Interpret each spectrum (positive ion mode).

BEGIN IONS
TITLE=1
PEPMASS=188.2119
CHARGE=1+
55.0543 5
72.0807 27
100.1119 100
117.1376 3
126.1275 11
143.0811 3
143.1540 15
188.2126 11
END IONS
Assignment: Likely formula C10H25N3 ([M+H]+, ion C10H26N3+). Class: Organonitrogen compounds. Confidence 0.99. Retention 596 s.
Candidates for C10H25N3 [M+H]+, with the chance of each: N'-[4-(dimethylamino)butyl]butane-1,4-diamine, CN(C)CCCCNCCCCN: 48%; N'-[4-(ethylamino)butyl]butane-1,4-diamine, CCNCCCCNCCCCN: 21%; none of these: 31%
Assigned peaks: 55.0543 C4H7+; 72.0807 C4H10N+; 100.1119 C6H14N+ (C4H12N2 lost); 143.1540 C8H19N2+ (C2H7N lost); 188.2126 C10H26N3+ precursor

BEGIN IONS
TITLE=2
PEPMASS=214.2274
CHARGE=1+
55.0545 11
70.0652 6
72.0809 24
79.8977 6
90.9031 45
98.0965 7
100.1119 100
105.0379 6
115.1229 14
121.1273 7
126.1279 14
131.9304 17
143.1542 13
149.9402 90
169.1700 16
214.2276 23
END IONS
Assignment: Likely formula C12H27N3 ([M+H]+, ion C12H28N3+). Confidence 0.96. Retention 569 s.
Assigned peaks: 55.0545 C4H7+; 70.0652 C4H8N+; 72.0809 C4H10N+; 98.0965 C6H12N+; 100.1119 C6H14N+; 115.1229 C6H15N2+ (C6H13N lost); 126.1279 C8H16N+ (C4H12N2 lost); 143.1542 C8H19N2+ (C4H9N lost); 169.1700 C10H21N2+ (C2H7N lost); 214.2276 C12H28N3+ precursor

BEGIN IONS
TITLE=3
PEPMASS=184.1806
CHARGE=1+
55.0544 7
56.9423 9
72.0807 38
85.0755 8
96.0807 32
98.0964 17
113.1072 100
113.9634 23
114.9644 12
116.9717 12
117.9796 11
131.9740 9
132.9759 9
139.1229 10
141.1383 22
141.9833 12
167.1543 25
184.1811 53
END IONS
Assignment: Likely formula C10H21N3 ([M+H]+, ion C10H22N3+). Confidence 0.93. Retention 577 s.
Assigned peaks: 55.0544 C4H7+; 72.0807 C4H10N+; 85.0755 C4H9N2+ (C6H13N lost); 96.0807 C6H10N+ (C4H12N2 lost); 98.0964 C6H12N+ (C4H10N2 lost); 113.1072 C6H13N2+ (C4H9N lost); 139.1229 C8H15N2+ (C2H7N lost); 141.1383 C8H17N2+ (C2H5N lost); 167.1543 C10H19N2+ (NH3 lost); 184.1811 C10H22N3+ precursor

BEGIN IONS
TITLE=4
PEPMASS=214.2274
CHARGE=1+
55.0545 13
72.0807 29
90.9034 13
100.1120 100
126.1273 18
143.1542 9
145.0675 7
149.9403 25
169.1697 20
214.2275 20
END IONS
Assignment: Likely formula C12H27N3 ([M+H]+, ion C12H28N3+). Confidence 0.98. Retention 595 s.
Assigned peaks: 55.0545 C4H7+; 72.0807 C4H10N+; 100.1120 C6H14N+; 126.1273 C8H16N+ (C4H12N2 lost); 143.1542 C8H19N2+ (C4H9N lost); 169.1697 C10H21N2+ (C2H7N lost); 214.2275 C12H28N3+ precursor

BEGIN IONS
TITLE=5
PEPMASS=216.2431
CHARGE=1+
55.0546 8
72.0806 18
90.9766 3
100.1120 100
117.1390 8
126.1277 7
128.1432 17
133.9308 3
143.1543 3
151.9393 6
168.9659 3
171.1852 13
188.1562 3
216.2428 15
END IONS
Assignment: Composition C12H30N3+; not identified further. Class: Organonitrogen compounds. Confidence 1.00. Retention 591 s.
Assigned peaks: 55.0546 C4H7+; 72.0806 C4H10N+; 100.1120 C6H14N+; 117.1390 C6H17N2+ (C6H13N lost); 128.1432 C8H18N+ (C4H12N2 lost); 171.1852 C10H23N2+ (C2H7N lost); 216.2428 C12H30N3+ precursor

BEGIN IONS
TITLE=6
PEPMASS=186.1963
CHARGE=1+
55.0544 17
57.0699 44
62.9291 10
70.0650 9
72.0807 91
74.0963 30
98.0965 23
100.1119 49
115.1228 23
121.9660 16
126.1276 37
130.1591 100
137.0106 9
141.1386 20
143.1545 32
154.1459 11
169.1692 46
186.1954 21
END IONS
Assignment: Likely formula C10H23N3 ([M+H]+, ion C10H24N3+). Confidence 0.82. Retention 596 s.
Assigned peaks: 55.0544 C4H7+; 57.0699 C4H9+; 70.0650 C4H8N+; 72.0807 C4H10N+; 74.0963 C4H12N+; 98.0965 C6H12N+ (C4H12N2 lost); 100.1119 C6H14N+ (C4H10N2 lost); 115.1228 C6H15N2+ (C4H9N lost); 126.1276 C8H16N+ (C2H8N2 lost); 130.1591 C8H20N+ (C2H4N2 lost); 141.1386 C8H17N2+ (C2H7N lost); 143.1545 C8H19N2+ (C2H5N lost); 169.1692 C10H21N2+ (NH3 lost); 186.1954 C10H24N3+ precursor

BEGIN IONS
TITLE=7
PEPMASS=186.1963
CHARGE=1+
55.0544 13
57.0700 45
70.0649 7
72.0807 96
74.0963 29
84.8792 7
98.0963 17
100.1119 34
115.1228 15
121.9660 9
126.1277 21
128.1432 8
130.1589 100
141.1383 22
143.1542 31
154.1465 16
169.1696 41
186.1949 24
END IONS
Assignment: Likely formula C10H23N3 ([M+H]+, ion C10H24N3+). Confidence 0.82. Retention 572 s.
Assigned peaks: 55.0544 C4H7+; 57.0700 C4H9+; 70.0649 C4H8N+; 72.0807 C4H10N+; 74.0963 C4H12N+; 98.0963 C6H12N+ (C4H12N2 lost); 100.1119 C6H14N+ (C4H10N2 lost); 115.1228 C6H15N2+ (C4H9N lost); 126.1277 C8H16N+ (C2H8N2 lost); 128.1432 C8H18N+ (C2H6N2 lost); 130.1589 C8H20N+ (C2H4N2 lost); 141.1383 C8H17N2+ (C2H7N lost); 143.1542 C8H19N2+ (C2H5N lost); 169.1696 C10H21N2+ (NH3 lost); 186.1949 C10H24N3+ precursor

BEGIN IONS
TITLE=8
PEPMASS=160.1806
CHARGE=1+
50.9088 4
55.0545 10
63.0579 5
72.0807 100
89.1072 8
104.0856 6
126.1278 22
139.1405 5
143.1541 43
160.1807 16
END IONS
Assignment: Composition C8H22N3+; not identified further. Class: Organonitrogen compounds. Confidence 1.00. Retention 585 s.
Assigned peaks: 55.0545 C4H7+; 72.0807 C4H10N+ (C4H12N2 lost); 89.1072 C4H13N2+ (C4H9N lost); 143.1541 C8H19N2+ (NH3 lost); 160.1807 C8H22N3+ precursor

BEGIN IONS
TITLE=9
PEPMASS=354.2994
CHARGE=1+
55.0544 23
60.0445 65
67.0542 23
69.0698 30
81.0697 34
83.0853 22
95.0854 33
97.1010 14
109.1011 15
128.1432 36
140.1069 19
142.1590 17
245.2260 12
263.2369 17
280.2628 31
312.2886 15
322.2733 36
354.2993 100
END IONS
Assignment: Composition C21H40NO3+; not identified further. Class: Fatty Acyls. Confidence 1.00. Retention 588 s.
Assigned peaks: 55.0544 C4H7+; 60.0445 C2H6NO+; 67.0542 C5H7+; 69.0698 C5H9+; 81.0697 C6H9+; 83.0853 C6H11+; 95.0854 C7H11+; 97.1010 C7H13+; 109.1011 C8H13+; 128.1432 C8H18N+; 140.1069 C8H14NO+; 142.1590 C9H20N+; 245.2260 C18H29+; 263.2369 C18H31O+ (C3H9NO2 lost); 280.2628 C18H34NO+ (C3H6O2 lost); 312.2886 C19H38NO2+ (C2H2O lost); 322.2733 C20H36NO2+ (CH4O lost); 354.2993 C21H40NO3+ precursor

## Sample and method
Source: Mus musculus
MS platform: Q Exactive
Genotype: Baat knockout
Extract: 70% methanol
Material: cecum
Study: BAAT knockout mouse metabolome
Tags: Mouse, bile acid, BAAT
MassIVE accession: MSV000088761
